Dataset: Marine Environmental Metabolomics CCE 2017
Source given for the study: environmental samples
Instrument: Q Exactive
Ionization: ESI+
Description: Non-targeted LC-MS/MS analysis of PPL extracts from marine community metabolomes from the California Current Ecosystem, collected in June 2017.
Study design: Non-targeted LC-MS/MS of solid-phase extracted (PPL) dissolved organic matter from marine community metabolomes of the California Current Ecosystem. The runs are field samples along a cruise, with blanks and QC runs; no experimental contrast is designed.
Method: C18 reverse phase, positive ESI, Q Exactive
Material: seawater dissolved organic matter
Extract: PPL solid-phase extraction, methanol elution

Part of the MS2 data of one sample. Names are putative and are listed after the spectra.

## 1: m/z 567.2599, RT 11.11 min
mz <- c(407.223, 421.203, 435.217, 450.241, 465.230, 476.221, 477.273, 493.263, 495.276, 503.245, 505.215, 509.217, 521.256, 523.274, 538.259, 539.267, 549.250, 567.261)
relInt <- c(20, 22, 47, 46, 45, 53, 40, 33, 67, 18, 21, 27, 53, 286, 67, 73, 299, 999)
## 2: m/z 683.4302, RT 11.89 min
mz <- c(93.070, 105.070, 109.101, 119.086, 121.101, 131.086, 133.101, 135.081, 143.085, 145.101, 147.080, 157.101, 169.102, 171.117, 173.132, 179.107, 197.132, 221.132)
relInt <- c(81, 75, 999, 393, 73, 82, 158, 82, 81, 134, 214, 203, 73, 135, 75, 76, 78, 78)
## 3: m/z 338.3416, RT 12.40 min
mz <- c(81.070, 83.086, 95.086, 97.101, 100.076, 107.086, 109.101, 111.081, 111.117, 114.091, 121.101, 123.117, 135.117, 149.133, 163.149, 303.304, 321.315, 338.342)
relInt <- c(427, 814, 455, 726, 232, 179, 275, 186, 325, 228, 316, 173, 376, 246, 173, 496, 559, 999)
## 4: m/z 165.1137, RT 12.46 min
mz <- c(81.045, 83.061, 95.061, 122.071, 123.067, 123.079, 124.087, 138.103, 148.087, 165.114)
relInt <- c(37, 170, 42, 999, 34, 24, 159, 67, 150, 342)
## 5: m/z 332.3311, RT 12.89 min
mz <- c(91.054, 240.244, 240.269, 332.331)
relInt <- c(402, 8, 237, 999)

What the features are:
1 (567.2599): Likely formula C33H34N4O5 ([M+H]+, ion C33H35N4O5+). Class: Tetrapyrroles and derivatives.
Assigned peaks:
- 421.203: C27H25N4O+
- 465.230: C29H29N4O2+
- 476.221: C30H28N4O2+•
- 495.276: C31H35N4O2+ loss of C2O3
- 503.245: C32H31N4O2+ loss of CH2O2 + H2O
- 509.217: C30H29N4O4+ loss of C3H6O
- 521.256: C32H33N4O3+ loss of CH2O2
- 538.259: C32H34N4O4+•
- 539.267: C32H35N4O4+ loss of CO
- 549.250: C33H33N4O4+ loss of H2O
- 567.261: precursor
Ranked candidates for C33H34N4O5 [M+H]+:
- C=Cc1c2[nH]c(c1C)C=C1NC(=C3c4[nH]c(c(C)c4C(=O)C3C(=O)O)C=c3[nH]c(c(C)c3C)=C2)C(CCC(=O)O)C1C (0.08)
- C=CC1=c2cc(C)c([nH]2)=Cc2[nH]c(c(CCC(=O)O)c2C)C=c2[nH]c(c(C)c2CCC(=O)O)=C(C=O)c2cc(C)c1[nH]2 (0.04)
- other (0.88)
2 (683.4302): Best formula C42H60O6 as [M+Na]+; not identified further.
Assigned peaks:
- 93.070: C7H9+
- 105.070: C8H9+
- 109.101: C8H13+
- 119.086: C9H11+
- 121.101: C9H13+
- 131.086: C10H11+
- 133.101: C10H13+
- 135.081: C9H11O+
- 143.085: C11H11+
- 145.101: C11H13+
- 147.080: C10H11O+
- 157.101: C12H13+
- 169.102: C13H13+
- 171.117: C13H15+
- 173.132: C13H17+
- 179.107: C11H15O2+
- 197.132: C15H17+
- 221.132: C17H17+
3 (338.3416): Likely formula C22H43NO ([M+H]+, ion C22H44NO+). Class: Fatty Acyls.
Assigned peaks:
- 81.070: C6H9+
- 83.086: C6H11+
- 95.086: C7H11+
- 97.101: C7H13+
- 100.076: C5H10NO+
- 107.086: C8H11+
- 109.101: C8H13+
- 111.081: C7H11O+
- 111.117: C8H15+
- 114.091: C6H12NO+
- 121.101: C9H13+
- 123.117: C9H15+
- 135.117: C10H15+
- 149.133: C11H17+
- 163.149: C12H19+
- 303.304: C22H39+ loss of H2O + NH3
- 321.315: C22H41O+ loss of NH3
- 338.342: precursor
4 (165.1137): Composition C8H13N4+; not identified further.
Assigned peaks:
- 83.061: C4H7N2+ loss of C4H6N2
- 95.061: C5H7N2+ loss of C3H6N2
- 122.071: C6H8N3+ loss of C2H5N
- 124.087: C6H10N3+ loss of C2H3N
- 138.103: C7H12N3+ loss of HCN
- 148.087: C8H10N3+ loss of NH3
- 165.114: precursor
5 (332.3311): [M]+ of C23H42N: Benzyl-dimethyl-tetradecylammonium, CCCCCCCCCCCCCC[N+](C)(C)Cc1ccccc1, or an isomer much like it. Class: Benzene and substituted derivatives.
Assigned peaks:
- 91.054: C7H7+
- 240.269: C16H34N+ loss of C7H8
- 332.331: precursor
Ranked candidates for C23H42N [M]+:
- Benzyl-dimethyl-tetradecylammonium, CCCCCCCCCCCCCC[N+](C)(C)Cc1ccccc1 (0.99)
- other (0.01)
